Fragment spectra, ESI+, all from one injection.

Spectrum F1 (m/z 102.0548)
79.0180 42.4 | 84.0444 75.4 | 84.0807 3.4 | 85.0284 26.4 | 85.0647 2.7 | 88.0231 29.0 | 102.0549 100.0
C4H8NO2+; most likely C4H7NO2 as [M+H]+. No structure assigned. tR 1.4 min.
Assigned peaks: 102.0549 = precursor | 85.0284 = C4H5O2+ loss of NH3 | 84.0444 = C4H6NO+ loss of H2O
Structure candidates, most likely first: .gamma.-Amino-.beta.-hydroxybutyric acid, NCC(O)CC(=O)O as [M+H-H2O]+ (0.19) | 4-aminobut-2-enoic acid, NCC=CC(=O)O as [M+H]+ (0.04) | 3-iminobutanoic acid, CC(=N)CC(=O)O as [M+H]+ (0.03) | other (0.74)

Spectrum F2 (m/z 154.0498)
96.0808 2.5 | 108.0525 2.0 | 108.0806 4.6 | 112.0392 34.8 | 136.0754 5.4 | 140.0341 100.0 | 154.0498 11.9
C7H8NO3+; most likely C7H7NO3 as [M+H]+. No structure assigned. Likely class: Pyridines and derivatives. tR 1.5 min.
Assigned peaks: 154.0498 = precursor | 140.0341 = C6H6NO3+ loss of CH2 | 112.0392 = C5H6NO2+ loss of C2H2O
Structure candidates for C7H7NO3 [M+H]+, most likely first: methyl 3-hydroxypyridine-2-carboxylate, COC(=O)c1ncccc1O (0.18) | other (0.82)

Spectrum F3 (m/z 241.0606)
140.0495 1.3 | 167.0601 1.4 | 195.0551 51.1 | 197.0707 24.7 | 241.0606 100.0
C13H9N2O3+; most likely C13H8N2O3 as [M+H]+. No structure assigned. tR 1.5 min.
Assigned peaks: 241.0606 = precursor | 197.0707 = C12H9N2O+ loss of CO2 | 195.0551 = C12H7N2O+ loss of CH2O2
Structure candidates for C13H8N2O3 [M+H]+, most likely first: 6-Hydroxy-1-phenazinecarboxylic acid, O=C(O)c1cccc2nc3c(=O)cccc-3[nH]c12 (0.30) | Doqualast, O=C(O)c1ccc2nc3ccccn3c(=O)c2c1 (0.19) | other (0.51)

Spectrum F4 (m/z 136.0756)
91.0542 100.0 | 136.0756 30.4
Ion formula C8H10NO+; adduct and structure open. Likely class: Benzene and substituted derivatives. tR 1.5 min.
Assigned peaks: 136.0756 = precursor | 91.0542 = C7H7+ loss of CH3NO

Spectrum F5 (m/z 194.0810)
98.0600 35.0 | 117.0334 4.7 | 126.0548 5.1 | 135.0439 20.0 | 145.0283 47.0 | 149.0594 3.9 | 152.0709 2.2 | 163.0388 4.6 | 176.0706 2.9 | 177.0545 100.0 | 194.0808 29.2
Tentative: Ferulamide (C10H11NO3, [M+H]+), COc1cc(C=CC(N)=O)ccc1O, or a close isomer. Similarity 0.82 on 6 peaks. tR 1.6 min.
Assigned peaks: 194.0808 = precursor | 177.0545 = C10H9O3+ loss of NH3 | 163.0388 = C9H7O3+ loss of CH5N | 152.0709 = C8H10NO2+ loss of C2H2O | 149.0594 = C9H9O2+ loss of CH3NO | 145.0283 = C9H5O2+ loss of CH7NO | 117.0334 = C8H5O+ loss of C2H7NO2

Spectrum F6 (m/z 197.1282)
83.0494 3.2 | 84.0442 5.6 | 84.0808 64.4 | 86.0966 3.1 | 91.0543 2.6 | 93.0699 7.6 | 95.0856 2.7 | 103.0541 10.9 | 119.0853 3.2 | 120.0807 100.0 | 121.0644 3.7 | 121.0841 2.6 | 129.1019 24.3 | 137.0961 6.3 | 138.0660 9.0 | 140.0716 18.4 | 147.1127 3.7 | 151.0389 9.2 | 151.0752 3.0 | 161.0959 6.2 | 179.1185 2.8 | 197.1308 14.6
Ion formula C10H17N2O2+; adduct and structure open. tR 1.7 min.
Assigned peaks: 137.0961 = C9H13O+ loss of CH4N2O | 129.1019 = C6H13N2O+ loss of C4H4O | 120.0807 = C8H10N+ loss of C2H7NO2 | 103.0541 = C8H7+ loss of C2H10N2O2 | 93.0699 = C7H9+ | 84.0808 = C5H10N+ | 84.0442 = C4H6NO+

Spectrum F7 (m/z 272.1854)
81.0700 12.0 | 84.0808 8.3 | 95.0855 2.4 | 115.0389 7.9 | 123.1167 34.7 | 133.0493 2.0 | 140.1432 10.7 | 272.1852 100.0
Ion formula C14H26NO4+; adduct and structure open. tR 1.7 min.
Assigned peaks: 272.1852 = precursor | 140.1432 = C9H18N+ | 133.0493 = C5H9O4+ | 123.1167 = C9H15+ | 115.0389 = C5H7O3+ | 95.0855 = C7H11+ | 84.0808 = C5H10N+ | 81.0700 = C6H9+

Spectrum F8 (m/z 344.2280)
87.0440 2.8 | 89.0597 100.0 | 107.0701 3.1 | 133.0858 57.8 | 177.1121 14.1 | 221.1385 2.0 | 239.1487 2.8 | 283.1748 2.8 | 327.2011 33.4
[M+NH4]+ of C14H30O8: heptaethylene glycol, OCCOCCOCCOCCOCCOCCOCCO. Likely class: Organooxygen compounds. tR 1.7 min.
Assigned peaks: 327.2011 = C14H31O8+ loss of NH3 | 177.1121 = C8H17O4+ | 133.0858 = C6H13O3+ | 89.0597 = C4H9O2+
Structure candidates for C14H30O8 [M+NH4]+, most likely first: heptaethylene glycol, OCCOCCOCCOCCOCCOCCOCCO (0.96) | other (0.04)

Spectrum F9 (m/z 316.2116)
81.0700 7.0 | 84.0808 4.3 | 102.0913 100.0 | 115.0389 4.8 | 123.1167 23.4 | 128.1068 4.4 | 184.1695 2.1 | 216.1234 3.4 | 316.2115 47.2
C16H30NO5+; most likely C16H29NO5 as [M+H]+. No structure assigned. Likely class: Fatty Acyls. tR 1.8 min.
Assigned peaks: 316.2115 = precursor | 128.1068 = C7H14NO+ | 123.1167 = C9H15+ | 115.0389 = C5H7O3+ | 102.0913 = C5H12NO+ | 84.0808 = C5H10N+ | 81.0700 = C6H9+
Structure candidates for C16H29NO5 [M+H]+, most likely first: COC(=O)CCC(=O)OCCN1C(C)(C)CC(O)CC1(C)C (0.11) | CC1(C)CC(OC(=O)CCCC(=O)O)CC(C)(C)N1CCO (in silico) (0.03) | COC(=O)CCC(=O)OC1CC(C)(C)N(CCO)C(C)(C)C1 (in silico) (0.03) | other (0.83)

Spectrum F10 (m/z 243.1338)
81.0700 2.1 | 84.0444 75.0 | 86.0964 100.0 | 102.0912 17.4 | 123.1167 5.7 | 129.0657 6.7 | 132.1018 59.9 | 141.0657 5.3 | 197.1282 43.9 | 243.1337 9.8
Ion formula C11H19N2O4+; adduct and structure open. Likely class: Carboxylic acids and derivatives. tR 1.8 min.
Assigned peaks: 243.1337 = precursor | 197.1282 = C10H17N2O2+ loss of CH2O2 | 141.0657 = C6H9N2O2+ | 132.1018 = C6H14NO2+ | 129.0657 = C5H9N2O2+ | 123.1167 = C9H15+ | 102.0912 = C5H12NO+ | 86.0964 = C5H12N+ | 84.0444 = C4H6NO+

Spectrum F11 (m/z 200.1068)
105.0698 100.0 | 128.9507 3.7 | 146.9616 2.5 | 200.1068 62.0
Ion formula C13H14NO+; adduct and structure open. tR 1.8 min.
Assigned peaks: 200.1068 = precursor | 105.0698 = C8H9+ loss of C5H5NO
Structure candidates for C13H14NO [M]+, most likely first: 1-(2-phenylethyl)pyridin-1-ium-3-ol, Oc1ccc[n+](CCc2ccccc2)c1 (0.15) | 1-[(3-methylphenyl)methyl]pyridin-1-ium-3-ol, Cc1cccc(C[n+]2cccc(O)c2)c1 (0.14) | 1-[(2-methylphenyl)methyl]pyridin-1-ium-3-ol, Cc1ccccc1C[n+]1cccc(O)c1 (0.04) | other (0.67)

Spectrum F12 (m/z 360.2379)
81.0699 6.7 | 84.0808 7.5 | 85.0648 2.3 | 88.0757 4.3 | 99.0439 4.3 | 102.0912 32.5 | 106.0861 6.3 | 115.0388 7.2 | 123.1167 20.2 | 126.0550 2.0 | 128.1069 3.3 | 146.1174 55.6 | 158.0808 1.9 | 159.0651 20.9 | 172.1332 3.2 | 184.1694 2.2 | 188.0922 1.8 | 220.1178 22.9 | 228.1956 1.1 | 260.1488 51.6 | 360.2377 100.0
C18H34NO6+; most likely C18H33NO6 as [M+H]+. No structure assigned. Likely class: Fatty Acyls. tR 1.9 min.
Assigned peaks: 360.2377 = precursor | 260.1488 = C12H22NO5+ | 220.1178 = C9H18NO5+ | 184.1694 = C11H22NO+ | 172.1332 = C9H18NO2+ | 159.0651 = C7H11O4+ | 146.1174 = C7H16NO2+ | 128.1069 = C7H14NO+ | 123.1167 = C9H15+ | 115.0388 = C5H7O3+ | 106.0861 = C4H12NO2+ | 102.0912 = C5H12NO+ | 99.0439 = C5H7O2+ | 88.0757 = C4H10NO+ | 85.0648 = C5H9O+ | 84.0808 = C5H10N+ | 81.0699 = C6H9+
Structure candidates for C18H33NO6 [M+H]+, most likely first: COC(=O)CCC(=O)OCCOCCN1C(C)(C)CC(O)CC1(C)C (in silico) (0.13) | COC(=O)CCC(=O)OC1CC(C)(C)N(OCC(C)(C)O)C(C)(C)C1 (0.07) | other (0.80)

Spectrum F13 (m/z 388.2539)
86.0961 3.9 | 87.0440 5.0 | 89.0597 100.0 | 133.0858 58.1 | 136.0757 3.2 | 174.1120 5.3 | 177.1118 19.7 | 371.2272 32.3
[M+NH4]+ of C16H34O9: Octaethylene glycol, OCCOCCOCCOCCOCCOCCOCCOCCO. Likely class: Organooxygen compounds. tR 1.9 min.
Assigned peaks: 371.2272 = C16H35O9+ loss of NH3 | 177.1118 = C8H17O4+ | 174.1120 = C8H16NO3+ | 133.0858 = C6H13O3+ | 89.0597 = C4H9O2+ | 87.0440 = C4H7O2+
Structure candidates for C16H34O9 [M+NH4]+, most likely first: Octaethylene glycol, OCCOCCOCCOCCOCCOCCOCCOCCO (0.91) | other (0.09)

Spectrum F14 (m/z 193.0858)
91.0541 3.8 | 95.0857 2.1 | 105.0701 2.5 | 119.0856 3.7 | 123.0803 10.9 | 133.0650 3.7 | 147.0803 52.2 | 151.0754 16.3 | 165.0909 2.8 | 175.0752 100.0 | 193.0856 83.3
C11H13O3+; most likely C11H12O3 as [M+H]+. No structure assigned. tR 1.9 min.
Assigned peaks: 193.0856 = precursor | 175.0752 = C11H11O2+ loss of H2O | 151.0754 = C9H11O2+ loss of C2H2O | 147.0803 = C10H11O+ loss of CH2O2 | 123.0803 = C8H11O+ loss of C3H2O2
Structure candidates for C11H12O3 [M+H]+, most likely first: 5-Methylmellein, Cc1ccc(O)c2c1CC(C)OC2=O (0.13) | 8-methoxy-3-methyl-3,4-dihydro-1H-2-benzopyran-1-one, COc1cccc2c1C(=O)OC(C)C2 (0.13) | 8-hydroxy-3,7-dimethyl-3,4-dihydroisochromen-1-one, Cc1ccc2c(c1O)C(=O)OC(C)C2 (0.05) | 8-hydroxy-3,6-dimethyl-3,4-dihydroisochromen-1-one, Cc1cc(O)c2c(c1)CC(C)OC2=O (0.05) | other (0.64)

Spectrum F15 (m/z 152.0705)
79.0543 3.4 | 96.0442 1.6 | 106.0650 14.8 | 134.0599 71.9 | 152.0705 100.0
C8H10NO2+; most likely C8H9NO2 as [M+H]+. No structure assigned. tR 2.0 min.
Assigned peaks: 152.0705 = precursor | 134.0599 = C8H8NO+ loss of H2O | 106.0650 = C7H8N+ loss of CH2O2 | 79.0543 = C6H7+ loss of C2H3NO2

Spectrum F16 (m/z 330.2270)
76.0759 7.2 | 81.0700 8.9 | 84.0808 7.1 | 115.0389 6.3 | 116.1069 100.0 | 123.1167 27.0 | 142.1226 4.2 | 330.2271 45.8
C17H32NO5+; most likely C17H31NO5 as [M+H]+. No structure assigned. Likely class: Fatty Acyls. tR 2.0 min.
Assigned peaks: 330.2271 = precursor | 142.1226 = C8H16NO+ | 123.1167 = C9H15+ | 116.1069 = C6H14NO+ | 115.0389 = C5H7O3+ | 84.0808 = C5H10N+ | 81.0700 = C6H9+ | 76.0759 = C3H10NO+
Structure candidates for C17H31NO5 [M+H]+, most likely first: COCCN1C(C)(C)CC(OC(=O)CCCC(=O)O)CC1(C)C (in silico) (0.09) | COCCN1C(C)(C)CC(OC(=O)CCC(=O)OC)CC1(C)C (in silico) (0.06) | other (0.85)

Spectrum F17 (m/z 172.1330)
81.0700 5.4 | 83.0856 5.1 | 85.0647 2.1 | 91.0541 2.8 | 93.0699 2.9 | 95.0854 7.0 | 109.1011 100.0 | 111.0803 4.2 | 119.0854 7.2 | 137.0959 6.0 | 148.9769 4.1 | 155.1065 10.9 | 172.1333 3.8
C9H18NO2+; most likely C9H14O2 as [M+NH4]+. No structure assigned. tR 2.0 min.
Assigned peaks: 172.1333 = precursor | 155.1065 = C9H15O2+ loss of NH3 | 137.0959 = C9H13O+ loss of H2O + NH3 | 119.0854 = C9H11+ loss of 2 H2O + NH3 | 111.0803 = C7H11O+ loss of C2H7NO | 109.1011 = C8H13+ loss of CH5NO2 | 95.0854 = C7H11+ loss of C2H7NO2 | 83.0856 = C6H11+ loss of C3H7NO2 | 81.0700 = C6H9+ loss of C3H9NO2

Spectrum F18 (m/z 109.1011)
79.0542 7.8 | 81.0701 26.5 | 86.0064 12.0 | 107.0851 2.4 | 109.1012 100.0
Ion formula C8H13+; adduct and structure open. tR 2.1 min.
Assigned peaks: 109.1012 = precursor | 81.0701 = C6H9+ loss of C2H4 | 79.0542 = C6H7+ loss of C2H6

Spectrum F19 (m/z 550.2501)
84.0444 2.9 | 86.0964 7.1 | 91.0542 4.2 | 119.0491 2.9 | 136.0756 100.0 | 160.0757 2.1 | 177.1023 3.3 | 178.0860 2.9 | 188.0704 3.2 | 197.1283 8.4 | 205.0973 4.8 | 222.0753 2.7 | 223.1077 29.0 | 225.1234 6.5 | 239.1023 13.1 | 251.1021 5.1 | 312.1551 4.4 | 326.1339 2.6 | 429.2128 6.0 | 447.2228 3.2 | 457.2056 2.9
C25H36N5O9+; most likely C25H35N5O9 as [M+H]+. No structure assigned. Likely class: Polypeptides. tR 2.1 min.
Assigned peaks: 312.1551 = C14H22N3O5+ | 251.1021 = C12H15N2O4+ | 239.1023 = C11H15N2O4+ | 225.1234 = C11H17N2O3+ | 223.1077 = C11H15N2O3+ | 205.0973 = C11H13N2O2+ | 197.1283 = C10H17N2O2+ | 136.0756 = C8H10NO+ | 91.0542 = C7H7+ | 86.0964 = C5H12N+
Structure candidates for C25H35N5O9 [M+H]+, most likely first: CC(C)CC(NC(=O)C1CCC(=O)N1)C(=O)NC(CO)C(=O)NC(Cc1ccc(O)cc1)C(=O)NCC(=O)O (in silico) (0.12) | CCC(C)C(NC(=O)C1CCC(=O)N1)C(=O)NC(CO)C(=O)NC(Cc1ccc(O)cc1)C(=O)NCC(=O)O (in silico) (0.04) | other (0.84)

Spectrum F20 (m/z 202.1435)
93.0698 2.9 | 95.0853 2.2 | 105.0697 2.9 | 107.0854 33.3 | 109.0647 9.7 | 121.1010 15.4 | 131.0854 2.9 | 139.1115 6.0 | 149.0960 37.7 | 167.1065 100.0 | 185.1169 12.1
C10H20NO3+; most likely C10H16O3 as [M+NH4]+. No structure assigned. Likely class: Lactones. tR 2.2 min.
Assigned peaks: 185.1169 = C10H17O3+ loss of NH3 | 167.1065 = C10H15O2+ loss of H2O + NH3 | 149.0960 = C10H13O+ loss of 2 H2O + NH3 | 139.1115 = C9H15O+ loss of CH5NO2 | 121.1010 = C9H13+ loss of CH7NO3 | 109.0647 = C7H9O+ loss of C3H11NO2 | 107.0854 = C8H11+ loss of C2H9NO3
Structure candidates for C10H16O3 [M+NH4]+, most likely first: CC(=O)CCCCC1CCC(=O)O1 (in silico) (0.17) | CC(=O)CCC1CC(=O)OC1(C)C (0.03) | 6,6-dimethyl-5-(2-oxopropyl)oxan-2-one, CC(=O)CC1CCC(=O)OC1(C)C (0.03) | other (0.77)

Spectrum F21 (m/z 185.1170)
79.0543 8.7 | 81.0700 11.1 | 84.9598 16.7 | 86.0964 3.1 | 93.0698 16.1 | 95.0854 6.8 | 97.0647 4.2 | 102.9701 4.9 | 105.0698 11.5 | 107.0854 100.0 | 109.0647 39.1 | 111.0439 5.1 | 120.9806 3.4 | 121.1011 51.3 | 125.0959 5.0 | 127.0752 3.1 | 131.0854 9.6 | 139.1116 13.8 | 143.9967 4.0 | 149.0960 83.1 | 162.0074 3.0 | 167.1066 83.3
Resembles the [M+H]+ spectrum of Loliolide (CC1(C)CC(O)CC2(C)OC(=O)C=C12, m/z 197.1172); the precursor differs by -C. Ion C10H17O3+, neutral C10H16O3. Treat the relationship as a lead only. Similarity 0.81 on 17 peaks. tR 2.2 min.
Assigned peaks: 167.1066 = C10H15O2+ loss of H2O | 149.0960 = C10H13O+ loss of 2 H2O | 139.1116 = C9H15O+ loss of CH2O2 | 131.0854 = C10H11+ loss of 3 H2O | 125.0959 = C8H13O+ loss of C2H4O2 | 121.1011 = C9H13+ loss of CH2O2 + H2O | 111.0439 = C6H7O2+ loss of C4H10O | 109.0647 = C7H9O+ loss of C3H8O2 | 107.0854 = C8H11+ loss of C2H6O3 | 105.0698 = C8H9+ loss of C2H8O3 | 97.0647 = C6H9O+ loss of C4H8O2 | 95.0854 = C7H11+ loss of C3H6O3 | 93.0698 = C7H9+ loss of C3H8O3 | 81.0700 = C6H9+ | 79.0543 = C6H7+

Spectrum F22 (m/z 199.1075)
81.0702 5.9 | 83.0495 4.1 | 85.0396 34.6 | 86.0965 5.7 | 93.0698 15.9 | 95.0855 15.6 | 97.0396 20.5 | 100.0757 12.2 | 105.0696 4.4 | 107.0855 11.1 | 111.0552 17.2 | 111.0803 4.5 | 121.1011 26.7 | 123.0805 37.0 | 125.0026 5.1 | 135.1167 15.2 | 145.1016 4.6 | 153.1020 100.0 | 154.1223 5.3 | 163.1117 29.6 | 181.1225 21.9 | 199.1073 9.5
C9H15N2O3+; most likely C9H14N2O3 as [M+H]+. No structure assigned. tR 2.2 min.
Assigned peaks: 199.1073 = precursor | 153.1020 = C8H13N2O+ loss of CH2O2 | 123.0805 = C8H11O+ loss of CH4N2O2 | 111.0803 = C7H11O+ loss of C2H4N2O2 | 111.0552 = C5H7N2O+ loss of C4H8O2 | 107.0855 = C8H11+ loss of CH4N2O3 | 105.0696 = C8H9+ loss of CH6N2O3 | 100.0757 = C5H10NO+ loss of C4H5NO2 | 97.0396 = C4H5N2O+ | 95.0855 = C7H11+ | 93.0698 = C7H9+ | 86.0965 = C5H12N+ | 85.0396 = C3H5N2O+ | 83.0495 = C5H7O+ | 81.0702 = C6H9+
Structure candidates for C9H14N2O3 [M+H]+, most likely first: 2-[(2-isocyanoacetyl)amino]-4-methylpentanoic acid, [C-]#[N+]CC(=O)NC(CC(C)C)C(=O)O (0.21) | 2-[(2-cyanoacetyl)amino]-4-methylpentanoic acid, CC(C)CC(NC(=O)CC#N)C(=O)O (0.08) | other (0.71)

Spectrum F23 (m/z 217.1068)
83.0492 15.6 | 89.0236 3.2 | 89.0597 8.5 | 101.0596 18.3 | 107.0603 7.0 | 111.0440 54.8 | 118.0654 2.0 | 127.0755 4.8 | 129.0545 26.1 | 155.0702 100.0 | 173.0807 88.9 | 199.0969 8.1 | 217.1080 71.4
Ion formula C10H17O5+; adduct and structure open. tR 2.2 min.
Assigned peaks: 217.1080 = precursor | 199.0969 = C10H15O4+ loss of H2O | 173.0807 = C8H13O4+ loss of C2H4O | 155.0702 = C8H11O3+ loss of C2H6O2 | 129.0545 = C6H9O3+ loss of C4H8O2 | 127.0755 = C7H11O2+ loss of C3H6O3 | 111.0440 = C6H7O2+ | 101.0596 = C5H9O2+ | 89.0597 = C4H9O2+ | 83.0492 = C5H7O+

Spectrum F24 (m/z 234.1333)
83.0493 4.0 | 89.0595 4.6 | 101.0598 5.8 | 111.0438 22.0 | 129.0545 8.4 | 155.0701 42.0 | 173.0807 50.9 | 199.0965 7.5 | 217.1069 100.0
Ion formula C10H20NO5+; adduct and structure open. tR 2.2 min.
Assigned peaks: 217.1069 = C10H17O5+ loss of NH3 | 199.0965 = C10H15O4+ loss of H2O + NH3 | 173.0807 = C8H13O4+ loss of C2H7NO | 155.0701 = C8H11O3+ loss of C2H9NO2 | 129.0545 = C6H9O3+ | 111.0438 = C6H7O2+ | 101.0598 = C5H9O2+ | 89.0595 = C4H9O2+

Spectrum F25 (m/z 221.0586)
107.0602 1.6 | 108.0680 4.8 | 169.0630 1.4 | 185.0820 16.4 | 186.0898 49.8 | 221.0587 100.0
C10H10ClN4+; most likely C10H9ClN4 as [M+H]+. No structure assigned. tR 2.3 min.
Assigned peaks: 221.0587 = precursor | 186.0898 = C10H10N4+• | 185.0820 = C10H9N4+ loss of HCl
Structure candidates for C10H9ClN4 [M+H]+, most likely first: 4-N-(6-chloropyridazin-3-yl)benzene-1,4-diamine, Nc1ccc(Nc2ccc(Cl)nn2)cc1 (0.23) | 4-N-(5-chloropyrimidin-2-yl)benzene-1,4-diamine, Nc1ccc(Nc2ncc(Cl)cn2)cc1 (0.04) | Nc1ccc(Nc2nccc(Cl)n2)cc1 (in silico) (0.03) | other (0.70)

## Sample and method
Organism: Homo sapiens
MS platform: Q Exactive
Extract: methanol-water (1:1)
Clinical group: no disease reported
Material: tooth powder
Method: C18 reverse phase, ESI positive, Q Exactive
Title: phase2 1000 teeth
Tags: Teeth, Stains
